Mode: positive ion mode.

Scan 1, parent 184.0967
184.0968:100[precursor] 112.0757:50[C6H10NO+ loss of C3H4O2] 124.0757:28[C7H10NO+ loss of C2H4O2] 114.0550:19[C5H8NO2+ loss of C4H6O] 94.0651:17[C6H8N+ loss of C3H6O3] 82.0653:14[C5H8N+] 98.0601:8[C5H8NO+ loss of C4H6O2] 111.0679:7 95.0491:7[C6H7O+ loss of C3H7NO2] 80.0496:7[C5H6N+] 166.0863:6[C9H12NO2+ loss of H2O] 68.0498:5[C4H6N+] 81.0336:5[C5H5O+] 96.0807:5[C6H10N+ loss of C3H4O3] 83.0492:5[C5H7O+] 96.0443:5[C5H6NO+ loss of C4H8O2] 138.0913:5[C8H12NO+ loss of CH2O2] 69.0338:4[C4H5O+] 126.0550:4[C6H8NO2+ loss of C3H6O] 55.0547:4[C4H7+] 103.0390:4[C4H7O3+ loss of C5H7N] 154.0861:3[C8H12NO2+ loss of CH2O] 110.0600:3[C6H8NO+ loss of C3H6O2] 70.0654:3[C4H8N+] 84.0809:3[C5H10N+] 73.0286:3[C3H5O2+] 101.0599:3[C5H9O2+ loss of C4H5NO] 83.0730:2 85.0284:2[C4H5O2+ loss of C5H9NO] 120.0807:2[C8H10N+ loss of CH2O2 + H2O] 84.0445:2[C4H6NO+] 79.0543:2[C6H7+] 126.0912:2[C7H12NO+ loss of C2H2O2] 97.0283:2[C5H5O2+ loss of C4H9NO] 56.0500:2[C3H6N+] 148.0755:2[C9H10NO+ loss of 2 H2O]
ID: The ion is C9H14NO3+. Confidence 0.98. Elutes at 3.7 min.

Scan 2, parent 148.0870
148.0871:100[precursor] 107.0605:48[C6H7N2+ loss of C2H3N] 66.0343:14[C4H4N+ loss of C4H6N2] 123.9645:7 124.9683:5 121.0762:4[C7H9N2+ loss of HCN] 125.0711:3 80.0497:3[C5H6N+ loss of C3H4N2] 64.9277:3 108.0685:2 67.0294:1 121.0645:1
ID: The ion is C8H10N3+. Confidence 1.00. Elutes at 9.9 min.

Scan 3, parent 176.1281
62.0241:100[CH4NO2+] 55.0548:47[C4H7+] 97.1012:36[C7H13+ loss of CH5NO3] 69.0702:7[C5H9+] 59.0496:5[C3H7O+] 115.1118:5[C7H15O+ loss of CH3NO2]
ID: The ion is C8H18NO3+. Confidence 1.00. Elutes at 4.4 min.

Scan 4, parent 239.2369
57.0704:100[C4H9+] 95.0855:77[C7H11+] 71.0858:71[C5H11+] 81.0700:52[C6H9+] 85.1012:44[C6H13+] 83.0857:36[C6H11+] 67.0546:36[C5H7+] 109.1013:36[C8H13+] 69.0702:27[C5H9+] 97.1012:17[C7H13+] 181.0838:14 123.1170:11[C9H15+] 55.0548:11[C4H7+] 193.0011:5 210.9231:5 239.2364:4[precursor] 85.0651:4[C5H9O+] 99.0802:4[C6H11O+] 197.0141:4 123.0410:4 199.0621:3 53.0026:3 57.8882:3
ID: The ion is C16H31O+. Confidence 1.00. Elutes at 7.6 min.

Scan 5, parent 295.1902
221.1172:100[C13H17O3+ loss of C4H10O] 85.0285:77[C4H5O2+] 57.0704:34[C4H9+] 101.0233:33[C4H5O3+] 175.1117:27[C12H15O+] 193.1221:26[C12H17O2+] 133.0647:25[C9H9O+] 239.1266:21 139.1116:19[C9H15O+] 295.1902:17[precursor] 203.1066:14 237.1096:13 83.0856:13[C6H11+] 161.0957:11[C11H13O+] 165.0548:10[C9H9O3+] 133.1013:9[C10H13+] 137.0596:8[C8H9O2+] 179.1062:7[C11H15O2+] 123.0416:7 121.1017:7[C9H13+] 249.1843:5[C16H25O2+ loss of CH2O2] 73.0289:5[C3H5O2+] 84.9598:5 137.0958:5[C9H13O+] 55.0185:4[C3H3O+] 83.0492:4 107.0854:3
ID: C17H27O4+; most likely C17H26O4 as [M+H]+. No structure assigned. Confidence 0.87. Elutes at 5.5 min.

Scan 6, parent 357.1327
264.0537:100[C9H14NO6S+ loss of C3H11NO2] 184.0968:67[C9H14NO3+] 127.0391:33[C6H7O3+] 185.0807:26[C9H13O4+] 59.0496:22[C3H7O+] 224.0230:20[C6H10NO6S+] 282.0641:17[C9H16NO7S+ loss of C3H9NO] 167.0704:17[C9H11O3+] 206.0116:11 124.0756:9[C7H10NO+] 322.0959:8[C12H20NO7S+ loss of H2O + NH3] 99.0442:7[C5H7O2+] 188.9854:5[C6H5O5S+] 126.0556:5[C6H8NO2+] 95.0492:5[C6H7O+] 113.0595:4[C6H9O2+] 204.0330:3 57.0342:3[C3H5O+] 176.0018:3[C5H6NO4S+] 149.0597:3[C9H9O2+] 97.0283:3[C5H5O2+] 107.0490:3[C7H7O+] 109.0284:2[C6H5O2+] 84.0447:2[C4H6NO+] 98.0595:2[C5H8NO+] 245.0078:2 69.0340:2[C4H5O+] 112.0759:2[C6H10NO+] 125.0596:2[C7H9O2+]
ID: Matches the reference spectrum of topiramate. Formula C12H21NO8S, ion [M+NH4]+, structure CC1(C)OC2COC3(COS(N)(=O)=O)OC(C)(C)OC3C2O1. Stereochemistry is not determined. Elutes at 3.8 min.

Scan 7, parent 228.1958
95.0856:100[C7H11+] 175.1482:63[C13H19+ loss of 2 H2O + NH3] 109.1012:49[C8H13+] 81.0701:43[C6H9+] 83.0857:39[C6H11+] 97.1012:30[C7H13+] 67.0546:29[C5H7+] 193.1590:27[C13H21O+ loss of H2O + NH3] 69.0702:23[C5H9+] 133.1011:21[C10H13+ loss of C3H13NO2] 55.0547:18[C4H7+] 228.1963:17[precursor] 210.1848:17[C13H24NO+ loss of H2O] 119.0857:14[C9H11+] 147.1170:12[C11H15+ loss of C2H11NO2] 151.1483:11[C11H19+ loss of C2H7NO2] 111.0805:11[C7H11O+] 97.0650:10[C6H9O+] 93.0701:10[C7H9+] 123.1168:10[C9H15+] 107.0856:10[C8H11+] 211.1696:9[C13H23O2+ loss of NH3] 137.0963:8 149.1327:8[C11H17+ loss of C2H9NO2] 121.1014:8[C9H13+] 135.1170:8[C10H15+ loss of C3H11NO2] 123.0805:7[C8H11O+] 71.0494:6[C4H7O+] 105.0701:6[C8H9+] 79.0544:5[C6H7+] 151.1123:4[C10H15O+ loss of C3H11NO] 57.0705:4[C4H9+] 85.0650:4 91.0545:3 125.0965:3 111.1170:3
ID: The ion is C13H26NO2+. Confidence 1.00. Elutes at 8.2 min.

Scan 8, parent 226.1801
226.1802:100[precursor] 180.1746:73[C12H22N+ loss of CH2O2] 163.1481:33[C12H19+ loss of CH5NO2] 83.0856:26[C6H11+] 81.0700:25[C6H9+] 95.0855:21[C7H11+] 107.0855:17[C8H11+] 97.1012:16[C7H13+] 121.1011:15[C9H13+] 181.1587:12[C12H21O+ loss of CH3NO] 69.0702:10[C5H9+] 173.1325:9 67.0546:9[C5H7+] 124.1121:9[C8H14N+] 93.0699:9[C7H9+] 198.1850:8 55.0547:8[C4H7+] 57.0704:7[C4H9+] 208.1693:7 111.0804:6[C7H11O+] 97.0647:6[C6H9O+] 138.1278:6[C9H16N+ loss of C4H8O2] 100.0757:6[C5H10NO+] 71.0858:5[C5H11+] 114.0914:5[C6H12NO+] 109.1012:5[C8H13+] 135.1167:4[C10H15+ loss of C3H9NO2] 110.0965:4[C7H12N+] 131.0854:4 190.1591:4 125.0961:4[C8H13O+] 79.0545:4[C6H7+] 123.1168:4[C9H15+] 96.0807:3[C6H10N+] 86.0601:3 85.0649:3[C5H9O+]
ID: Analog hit: FA 13:1;O2 | [M+H-H2O]+ | delta -0.9840 | +HN -O. That gives C13H24NO2+. Most simply O replaced by NH (such as acid to amide), position undetermined. The formula is firmer than the structure. Elutes at 4.4 min.

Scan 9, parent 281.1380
135.0804:100[C9H11O+] 107.0855:53[C8H11+] 69.0338:41[C4H5O+] 57.0340:16[C3H5O+] 61.0288:14[C2H5O2+] 85.0285:13[C4H5O2+] 129.0547:13[C6H9O3+] 83.0493:12[C5H7O+] 111.0441:12[C6H7O2+] 91.0390:10[C3H7O3+] 147.0653:8[C6H11O4+] 119.0856:7[C9H11+] 81.0337:5[C5H5O+] 55.0547:4 99.0442:3 71.0494:3 73.0288:3 87.0441:3
ID: The ion is C15H21O5+. Confidence 1.00. Elutes at 5.6 min.
Possible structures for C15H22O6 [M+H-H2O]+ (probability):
- Cc1ccc(C2OC(CO)C(O)C(C(O)CO)O2)cc1C (0.27)
- Cc1ccc(C2OCC(O)C(C(O)C(O)CO)O2)cc1C (0.09)
- Cc1ccc(C2OCC(O)C(C(O)C(O)CO)O2)c(C)c1 (0.07)
- none of these (0.57)

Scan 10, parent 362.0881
362.0883:100[precursor] 265.1048:61[C12H18NaO5+ loss of H3NO3S] 207.0629:36[C9H12NaO4+] 113.0597:19[C6H9O2+] 69.0338:13[C4H5O+] 99.0441:8[C5H7O2+] 185.0810:5[C9H13O4+] 127.0390:5[C6H7O3+] 282.1314:4[C12H21NNaO5+ loss of SO3] 71.0130:4[C3H3O2+] 59.0496:3[C3H7O+] 95.0491:3[C6H7O+] 97.0285:2[C5H5O2+] 119.9726:2 127.0755:2[C7H11O2+] 167.0703:2[C9H11O3+] 81.0339:2[C5H5O+] 225.0735:1[C9H14NaO5+] 157.0861:1[C8H13O3+]
ID: Level 2: topiramate | C12H21NO8S | [M+Na]+ | CC1(C)OC2COC3(COS(N)(=O)=O)OC(C)(C)OC3C2O1 No standard was run, so an isomer is possible. Elutes at 3.7 min.

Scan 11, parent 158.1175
55.0547:100[C4H7+] 97.1012:92[C7H13+ loss of CH3NO2] 158.1175:28[precursor] 69.0702:24[C5H9+ loss of C3H7NO2] 115.1118:5[C7H15O+ loss of HNCO] 62.0241:4[CH4NO2+ loss of C7H12] 59.0496:3 71.0858:2
ID: The ion is C8H16NO2+. Possibly formed in the source. Confidence 1.00. Elutes at 3.3 min.

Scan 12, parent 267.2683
57.0704:100[C4H9+] 95.0856:93[C7H11+] 71.0858:81[C5H11+] 81.0701:62[C6H9+] 109.1013:45[C8H13+] 85.1013:43[C6H13+] 67.0546:41[C5H7+] 83.0857:34[C6H11+] 97.1013:30[C7H13+] 69.0703:28[C5H9+] 123.1169:17[C9H15+] 55.0548:16[C4H7+] 111.1170:12[C8H15+] 209.0785:9 220.9072:8 137.1332:7[C10H17+] 85.0649:4[C5H9O+] 267.2688:4[precursor] 123.0423:3 179.1041:3 99.0805:3 238.9184:2
ID: The ion is C18H35O+. Confidence 1.00. Elutes at 8.2 min.

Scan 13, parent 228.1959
95.0855:100[C7H11+] 175.1480:71[C13H19+ loss of 2 H2O + NH3] 109.1013:66[C8H13+] 83.0857:44[C6H11+] 81.0701:42[C6H9+] 67.0546:33[C5H7+] 97.1012:32[C7H13+] 193.1588:25[C13H21O+ loss of H2O + NH3] 133.1013:23[C10H13+ loss of C3H13NO2] 69.0702:23[C5H9+] 55.0547:17[C4H7+] 119.0857:15[C9H11+] 228.1969:15[precursor] 93.0699:15[C7H9+] 210.1857:14[C13H24NO+ loss of H2O] 147.1169:13[C11H15+ loss of C2H11NO2] 149.1326:12[C11H17+ loss of C2H9NO2] 137.0963:11 111.0805:10[C7H11O+] 151.1483:10[C11H19+ loss of C2H7NO2] 97.0648:10[C6H9O+] 123.1170:8[C9H15+] 105.0700:7[C8H9+] 211.1707:7 71.0494:6[C4H7O+] 129.0911:6[C7H13O2+ loss of C6H13N] 121.1013:6[C9H13+] 123.0810:5[C8H11O+] 79.0547:4[C6H7+] 135.1163:4[C10H15+ loss of C3H11NO2] 85.0649:4[C5H9O+] 107.0854:4[C8H11+] 151.1115:4[C10H15O+ loss of C3H11NO] 57.0703:4 91.0541:4 57.0341:3
ID: The ion is C13H26NO2+. Likely class: Fatty Acyls. Confidence 1.00. Elutes at 4.7 min.

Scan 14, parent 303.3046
303.3050:100[precursor] 135.1167:49[C10H15+] 121.1014:43[C9H13+] 95.0855:39[C7H11+] 81.0699:32[C6H9+] 149.1327:31[C11H17+] 93.0697:24[C7H9+] 109.1009:21[C8H13+] 67.0545:21[C5H7+] 107.0854:19[C8H11+] 163.1482:15[C12H19+] 123.1169:13[C9H15+] 97.1012:11[C7H13+] 69.0702:9[C5H9+] 177.1638:9[C13H21+] 83.0857:8[C6H11+] 57.0702:6[C4H9+] 137.1326:6[C10H17+] 111.1170:5[C8H15+] 79.0542:4[C6H7+] 233.2268:4[C17H29+ loss of C5H10] 247.2422:4[C18H31+ loss of C4H8] 142.9158:4 129.0425:3 118.9580:3 212.1666:3
ID: The ion is C22H39+. Possibly formed in the source. Confidence 0.98. Elutes at 8.9 min.

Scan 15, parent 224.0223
84.0445:100[C4H6NO+] 126.0550:68[C6H8NO2+ loss of H2O4S] 57.0340:51[C3H5O+] 224.0224:45[precursor] 85.0285:34[C4H5O2+] 56.0500:32[C3H6N+] 98.0600:32[C5H8NO+] 206.0118:27[C6H8NO5S+ loss of H2O] 144.0655:24[C6H10NO3+ loss of SO3] 60.0449:16[C2H6NO+] 164.0013:15[C4H6NO4S+ loss of C2H4O2] 108.0444:9[C6H6NO+] 68.0498:8[C4H6N+] 72.0447:7[C3H6NO+] 127.0390:7[C6H7O3+ loss of H3NO3S] 80.0497:6[C5H6N+] 96.0444:6[C5H6NO+] 121.9906:5[C2H4NO3S+] 101.0232:5[C4H5O3+] 97.0285:4[C5H5O2+] 70.0654:4[C4H8N+] 178.0169:4 176.0011:4 116.0707:3 73.0285:3 69.0338:3 200.9723:3 155.9746:3 99.0438:2 112.0392:2 100.0393:2 81.0338:2
ID: The ion is C6H10NO6S+. Confidence 0.96. Elutes at 3.7 min.

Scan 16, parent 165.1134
148.0868:100[C8H10N3+ loss of NH3] 165.1136:78[precursor] 107.0603:75[C6H7N2+ loss of C2H6N2] 124.0869:34[C6H10N3+ loss of C2H3N] 83.0605:33[C4H7N2+ loss of C4H6N2] 66.0341:5[C4H4N+ loss of C4H9N3] 59.0608:4[C2H7N2+] 123.0915:3
ID: The ion is C8H13N4+. Confidence 1.00. Elutes at 11.8 min.

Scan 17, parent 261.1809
97.1012:100[C7H13+] 62.0241:92[CH4NO2+] 176.1281:44[C8H18NO3+ from *OCC(C)(CCC)COC(N)=O] 55.0548:32[C4H7+] 158.1176:29[C8H16NO2+ from *CC(C)(CCC)COC(N)=O] 115.1119:22[C7H15O+] 200.1644:18[C11H22NO2+ from *CC(C)(CCC)COC(=O)NC(C)C] 237.9081:10 104.0706:10[C4H10NO2+ from *OC(=O)NC(C)C] 69.0703:8[C5H9+] 149.0232:4 232.9203:4 161.9886:3 59.0496:3[C3H7O+] 71.0859:2[C5H11+]
ID: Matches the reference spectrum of Carisoprodol. Formula C12H24N2O4, ion [M+H]+, structure CCCC(C)(COC(N)=O)COC(=O)NC(C)C. Isomers are not excluded. Elutes at 4.4 min.

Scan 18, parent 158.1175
55.0548:100[C4H7+] 97.1012:96[C7H13+ loss of CH3NO2] 158.1176:30[precursor] 69.0702:24[C5H9+ loss of C3H7NO2] 125.0026:5 115.1117:5[C7H15O+ loss of HNCO] 59.0496:4 62.0241:3 97.0076:2 102.0914:2
ID: The ion is C8H16NO2+. Confidence 1.00. Co-elutes with scan 17, which gives this ion as a fragment: possibly formed in the source. Elutes at 4.4 min.

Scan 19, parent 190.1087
149.0820:100[C7H9N4+ loss of C2H3N] 149.0235:87 190.1085:85[precursor] 80.0498:35[C5H6N+] 67.0295:26[C3H3N2+] 108.0558:21[C5H6N3+ loss of C4H6N2] 124.0871:20[C6H10N3+ loss of C3H2N2] 148.0870:20[C8H10N3+ loss of CH2N2] 167.0070:17 122.0714:15[C6H8N3+ loss of C3H4N2] 163.0979:15[C8H11N4+ loss of HCN] 150.0902:15[C7H10N4+•] 173.0825:12[C9H9N4+ loss of NH3] 148.0744:10 107.0603:10[C6H7N2+ loss of C3H5N3] 108.0634:6 81.0450:6[C4H5N2+] 111.0793:6 110.0713:5[C5H8N3+ loss of C4H4N2] 125.9801:5 167.0557:5 95.0605:5[C5H7N2+ loss of C4H5N3] 121.0286:5 147.0667:4[C7H7N4+ loss of C2H5N] 132.0563:4[C7H6N3+ loss of C2H6N2] 120.0549:4[C6H6N3+ loss of C3H6N2] 148.9967:3 136.0872:3 167.0228:3 66.0342:3 136.9469:3 76.9444:3 75.0289:3
ID: The ion is C9H12N5+. Confidence 0.93. Elutes at 9.6 min.

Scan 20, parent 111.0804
111.0804:100[precursor] 93.0699:28[C7H9+ loss of H2O] 55.0547:17[C4H7+ loss of C3H4O] 91.0542:9 83.0856:8[C6H11+ loss of CO] 95.0492:4[C6H7O+ loss of CH4] 55.0183:4[C3H3O+ loss of C4H8] 88.0043:3 69.0338:3[C4H5O+ loss of C3H6] 83.0492:3[C5H7O+ loss of C2H4] 97.0095:2 67.0546:2[C5H7+ loss of C2H4O] 57.0339:2[C3H5O+ loss of C4H6] 81.0701:2[C6H9+ loss of CH2O] 87.0041:1 105.0446:1 56.9653:1 88.0232:1 69.0703:1
ID: The ion is C7H11O+. Confidence 1.00. Elutes at 3.2 min.

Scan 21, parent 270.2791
270.2795:100[precursor] 158.1540:30[C9H20NO+] 71.0858:18[C5H11+] 57.0704:16[C4H9+] 186.2211:2[C12H28N+ loss of C5H8O] 114.9515:1 101.9433:1
ID: C17H36NO+; most likely C17H35NO as [M+H]+. No structure assigned. Confidence 0.97. Elutes at 7.7 min.
Possible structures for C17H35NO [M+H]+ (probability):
- N,N-bis(2-ethylhexyl)formamide, CCCCC(CC)CN(C=O)CC(CC)CCCC (0.28)
- N,N-dioctylformamide, CCCCCCCCN(C=O)CCCCCCCC (0.06)
- N-octylnonanamide, CCCCCCCCNC(=O)CCCCCCCC (0.04)
- none of these (0.62)

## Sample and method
Source: Homo sapiens
Acquired on: Q Exactive
Preparation in this study: Positive mode LC-MS/MS on Q Exactive with C8, C18 or polar C18 columns.
Study design: Plasma and cerebrospinal fluid from people with HIV-associated neurocognitive disorder were analysed on a Q Exactive with three different LC columns (C8, C18, polar C18). The design is a column comparison test rather than a biological comparison.
Sample metadata: method: positive mode, polar C18 column, Q Exactive
Data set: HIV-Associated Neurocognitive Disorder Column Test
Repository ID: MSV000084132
